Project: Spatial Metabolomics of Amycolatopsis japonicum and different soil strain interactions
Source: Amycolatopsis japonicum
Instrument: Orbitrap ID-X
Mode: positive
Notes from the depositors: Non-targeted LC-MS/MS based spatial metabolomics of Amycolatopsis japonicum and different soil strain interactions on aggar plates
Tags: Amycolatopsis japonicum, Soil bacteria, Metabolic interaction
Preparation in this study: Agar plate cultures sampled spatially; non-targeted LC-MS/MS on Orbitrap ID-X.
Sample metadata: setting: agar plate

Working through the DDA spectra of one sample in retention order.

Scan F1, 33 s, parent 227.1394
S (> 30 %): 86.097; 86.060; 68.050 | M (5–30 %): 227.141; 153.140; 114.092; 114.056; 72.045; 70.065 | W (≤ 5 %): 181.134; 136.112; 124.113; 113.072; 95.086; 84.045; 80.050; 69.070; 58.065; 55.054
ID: Level 3: C11H18N2O3 | [M+H]+ | cyclo(L-Leu-L-4-Hyp) or isomer | CC(C)CC1NC(=O)C2CC(O)CN2C1=O. Class: Organic acids and derivatives / Carboxylic acids and derivatives.
Peak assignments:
- 227.141 = precursor
- 181.134 = C10H17N2O+ (loss of CH2O2)
- 136.112 = C9H14N+ (loss of C2H5NO3)
- 124.113 = C8H14N+
- 114.092 = C6H12NO+
- 114.056 = C5H8NO2+
- 86.097 = C5H12N+
- 86.060 = C4H8NO+
- 80.050 = C5H6N+
- 72.045 = C3H6NO+
- 70.065 = C4H8N+
- 69.070 = C5H9+
- 68.050 = C4H6N+
- 58.065 = C3H8N+

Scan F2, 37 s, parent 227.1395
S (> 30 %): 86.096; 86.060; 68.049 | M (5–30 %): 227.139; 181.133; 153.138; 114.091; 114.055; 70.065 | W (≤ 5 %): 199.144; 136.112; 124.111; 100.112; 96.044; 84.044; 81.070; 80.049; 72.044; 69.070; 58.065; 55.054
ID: C11H18N2O3, [M+H]+: cyclo(L-Leu-L-4-Hyp) or an isomer (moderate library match). CC(C)CC1NC(=O)C2CC(O)CN2C1=O.
Peak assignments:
- 227.139 = precursor
- 199.144 = C10H19N2O2+ (loss of CO)
- 181.133 = C10H17N2O+ (loss of CH2O2)
- 153.138 = C9H17N2+ (loss of C2H2O3)
- 136.112 = C9H14N+ (loss of C2H5NO3)
- 124.111 = C8H14N+
- 114.091 = C6H12NO+
- 114.055 = C5H8NO2+
- 96.044 = C5H6NO+
- 86.096 = C5H12N+
- 86.060 = C4H8NO+
- 81.070 = C6H9+
- 80.049 = C5H6N+
- 72.044 = C3H6NO+
- 70.065 = C4H8N+
- 69.070 = C5H9+
- 68.049 = C4H6N+
- 58.065 = C3H8N+

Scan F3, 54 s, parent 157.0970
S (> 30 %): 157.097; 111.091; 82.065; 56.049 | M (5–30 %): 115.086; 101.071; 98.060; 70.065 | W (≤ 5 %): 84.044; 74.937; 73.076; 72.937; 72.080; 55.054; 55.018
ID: Likely formula C7H12N2O2 ([M+H]+, ion C7H13N2O2+). Class: Carboxylic acids and derivatives.
Peak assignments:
- 157.097 = precursor
- 115.086 = C5H11N2O+ (loss of C2H2O)
- 111.091 = C6H11N2+ (loss of CH2O2)
- 101.071 = C4H9N2O+ (loss of C3H4O)
- 98.060 = C5H8NO+ (loss of C2H5NO)
- 82.065 = C5H8N+ (loss of C2H5NO2)
- 70.065 = C4H8N+ (loss of C3H5NO2)
- 56.049 = C3H6N+

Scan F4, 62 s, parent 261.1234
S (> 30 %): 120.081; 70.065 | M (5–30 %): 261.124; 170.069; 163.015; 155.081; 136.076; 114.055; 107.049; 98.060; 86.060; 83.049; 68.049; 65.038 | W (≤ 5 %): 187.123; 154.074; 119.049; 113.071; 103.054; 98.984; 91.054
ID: Likely formula C14H16N2O3 ([M+H]+, ion C14H17N2O3+). Class: Carboxylic acids and derivatives.
Peak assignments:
- 261.124 = precursor
- 187.123 = C12H15N2+ (loss of C2H2O3)
- 155.081 = C7H11N2O2+
- 136.076 = C8H10NO+
- 120.081 = C8H10N+
- 114.055 = C5H8NO2+
- 107.049 = C7H7O+
- 98.060 = C5H8NO+
- 86.060 = C4H8NO+
- 83.049 = C5H7O+
- 70.065 = C4H8N+
- 68.049 = C4H6N+
- 65.038 = C5H5+
Candidates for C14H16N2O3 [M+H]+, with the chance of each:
- cyclo(Phe-4-Hyp), O=C1C(Cc2ccccc2)N=C(O)C2CC(O)CN12, p=0.30
- cyclo(tyrosyl-prolyl), O=C1NC(Cc2ccc(O)cc2)C(=O)N2CCCC12, p=0.27
- cyclo(-L-Phe-D-6-Hyp), O=C1C(Cc2ccccc2)N=C(O)C2(O)CCCN12, p=0.09
- O=C1NC(Cc2ccccc2)C(=O)N2CCC(O)C12, p=0.03
- not listed, p=0.31

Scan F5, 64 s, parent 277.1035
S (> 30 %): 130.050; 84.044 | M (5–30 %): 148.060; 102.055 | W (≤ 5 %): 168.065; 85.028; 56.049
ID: Putatively .gamma.-Glutamyl-L-glutamic Acid (C10H16N2O7, [M+H]+): OC(=O)C(CCC(=O)O)NC(=O)CCC(N)C(=O)O Isomers are not excluded. Compound class: Organic acids and derivatives / Carboxylic acids and derivatives.
Peak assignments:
- 168.065 = C8H10NO3+
- 148.060 = C5H10NO4+ (piece *NC(CCC(=O)O)C(=O)O)
- 130.050 = C5H8NO3+ (piece *C(=O)CCC(N)C(=O)O)
- 102.055 = C4H8NO2+ (piece *CCC(N)C(=O)O)
- 85.028 = C4H5O2+
- 84.044 = C4H6NO+
- 56.049 = C3H6N+

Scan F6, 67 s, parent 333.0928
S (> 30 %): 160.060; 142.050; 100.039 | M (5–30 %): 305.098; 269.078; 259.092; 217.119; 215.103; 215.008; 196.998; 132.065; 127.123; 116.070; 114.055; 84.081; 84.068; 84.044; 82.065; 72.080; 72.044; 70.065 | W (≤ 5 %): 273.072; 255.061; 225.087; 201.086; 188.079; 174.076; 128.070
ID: Likely formula C12H16N2O9 ([M+H]+, ion C12H17N2O9+).
Peak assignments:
- 305.098 = C11H17N2O8+ (loss of CO)
- 259.092 = C10H15N2O6+ (loss of C2H2O3)
- 255.061 = C10H11N2O6+ (loss of C2H6O3)
- 225.087 = C10H13N2O4+
- 217.119 = C9H17N2O4+
- 215.103 = C9H15N2O4+
- 201.086 = C8H13N2O4+
- 174.076 = C7H12NO4+
- 160.060 = C6H10NO4+
- 142.050 = C6H8NO3+
- 132.065 = C5H10NO3+
- 128.070 = C6H10NO2+
- 116.070 = C5H10NO2+
- 114.055 = C5H8NO2+
- 100.039 = C4H6NO2+
- 84.081 = C5H10N+
- 84.044 = C4H6NO+
- 82.065 = C5H8N+
- 72.080 = C4H10N+
- 72.044 = C3H6NO+
- 70.065 = C4H8N+
Candidates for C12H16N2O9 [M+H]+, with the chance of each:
- O=C(O)CC(C(=O)O)N1CCN(C(CC(=O)O)C(=O)O)C(=O)C1 (in silico), p=0.20
- not listed, p=0.80

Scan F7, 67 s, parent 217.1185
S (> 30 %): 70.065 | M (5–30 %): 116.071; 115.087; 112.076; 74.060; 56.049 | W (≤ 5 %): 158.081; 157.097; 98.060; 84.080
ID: The ion is C9H17N2O4+.
Peak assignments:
- 116.071 = C5H10NO2+
- 115.087 = C5H11N2O+
- 112.076 = C6H10NO+
- 74.060 = C3H8NO+
- 70.065 = C4H8N+
- 56.049 = C3H6N+

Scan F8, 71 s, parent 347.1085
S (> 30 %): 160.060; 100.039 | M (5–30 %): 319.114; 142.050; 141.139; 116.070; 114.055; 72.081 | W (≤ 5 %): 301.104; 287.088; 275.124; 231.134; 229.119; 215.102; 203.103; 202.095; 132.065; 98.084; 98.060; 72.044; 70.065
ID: Tentative composition C13H19N2O9+.
Peak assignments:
- 319.114 = C12H19N2O8+ (loss of CO)
- 229.119 = C10H17N2O4+
- 160.060 = C6H10NO4+
- 142.050 = C6H8NO3+
- 116.070 = C5H10NO2+
- 114.055 = C5H8NO2+
- 100.039 = C4H6NO2+
- 72.081 = C4H10N+

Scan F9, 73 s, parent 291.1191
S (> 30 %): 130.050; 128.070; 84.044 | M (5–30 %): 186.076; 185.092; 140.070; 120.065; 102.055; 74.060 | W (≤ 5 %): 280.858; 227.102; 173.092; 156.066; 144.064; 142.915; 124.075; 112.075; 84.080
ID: Likely formula C11H18N2O7 ([M+H]+, ion C11H19N2O7+). Class: Carboxylic acids and derivatives.
Peak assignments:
- 227.102 = C10H15N2O4+ (loss of CH2O2 + H2O)
- 186.076 = C8H12NO4+
- 185.092 = C8H13N2O3+
- 173.092 = C7H13N2O3+
- 140.070 = C7H10NO2+
- 130.050 = C5H8NO3+
- 128.070 = C6H10NO2+
- 120.065 = C4H10NO3+
- 112.075 = C6H10NO+
- 102.055 = C4H8NO2+
- 84.080 = C5H10N+
- 84.044 = C4H6NO+
- 74.060 = C3H8NO+
Candidates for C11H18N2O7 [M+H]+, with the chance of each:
- CC(=O)NC(CCC(=O)NC(C(=O)O)C(C)O)C(=O)O (in silico), p=0.13
- not listed, p=0.87

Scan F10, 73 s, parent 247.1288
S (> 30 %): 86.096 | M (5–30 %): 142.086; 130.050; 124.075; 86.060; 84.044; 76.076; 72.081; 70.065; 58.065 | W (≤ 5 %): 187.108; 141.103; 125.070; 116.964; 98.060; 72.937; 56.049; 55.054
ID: Likely formula C10H18N2O5 ([M+H]+, ion C10H19N2O5+). Class: Carboxylic acids and derivatives.
Peak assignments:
- 142.086 = C7H12NO2+
- 130.050 = C5H8NO3+
- 124.075 = C7H10NO+
- 86.096 = C5H12N+
- 86.060 = C4H8NO+
- 84.044 = C4H6NO+
- 76.076 = C3H10NO+
- 72.081 = C4H10N+
- 70.065 = C4H8N+
- 58.065 = C3H8N+
Candidates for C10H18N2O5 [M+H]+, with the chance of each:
- CC(=O)NC(CCC(=O)NC(C)CO)C(=O)O (in silico), p=0.11
- not listed, p=0.89

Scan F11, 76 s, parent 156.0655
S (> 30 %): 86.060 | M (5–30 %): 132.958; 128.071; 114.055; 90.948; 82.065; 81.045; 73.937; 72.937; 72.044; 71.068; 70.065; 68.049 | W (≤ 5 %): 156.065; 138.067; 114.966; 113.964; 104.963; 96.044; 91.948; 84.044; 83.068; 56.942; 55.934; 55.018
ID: The ion is C7H10NO3+.
Peak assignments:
- 156.065 = precursor
- 128.071 = C6H10NO2+ (loss of CO)
- 114.055 = C5H8NO2+ (loss of C2H2O)
- 86.060 = C4H8NO+ (loss of C3H2O2)
- 82.065 = C5H8N+ (loss of C2H2O3)
- 72.044 = C3H6NO+ (loss of C4H4O2)
- 70.065 = C4H8N+ (loss of C3H2O3)
- 68.049 = C4H6N+ (loss of C3H4O3)

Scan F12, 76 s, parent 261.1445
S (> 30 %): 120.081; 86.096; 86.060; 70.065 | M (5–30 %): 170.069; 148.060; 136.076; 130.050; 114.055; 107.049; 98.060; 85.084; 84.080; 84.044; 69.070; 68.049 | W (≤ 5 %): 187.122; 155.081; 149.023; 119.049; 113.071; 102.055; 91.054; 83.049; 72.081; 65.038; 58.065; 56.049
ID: Likely formula C11H20N2O5 ([M+H]+, ion C11H21N2O5+).
Peak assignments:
- 148.060 = C5H10NO4+
- 136.076 = C8H10NO+
- 130.050 = C5H8NO3+
- 120.081 = C8H10N+
- 114.055 = C5H8NO2+
- 107.049 = C7H7O+
- 98.060 = C5H8NO+
- 86.096 = C5H12N+
- 86.060 = C4H8NO+
- 84.080 = C5H10N+
- 84.044 = C4H6NO+
- 70.065 = C4H8N+
- 69.070 = C5H9+
- 68.049 = C4H6N+
Candidates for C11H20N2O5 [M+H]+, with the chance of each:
- Glu-Leu, CC(C)CC(NC(=O)C(N)CCC(=O)O)C(=O)O, p=0.28
- glutamylisoleucine, CCC(C)C(NC(=O)C(N)CCC(=O)O)C(=O)O, p=0.06
- not listed, p=0.66
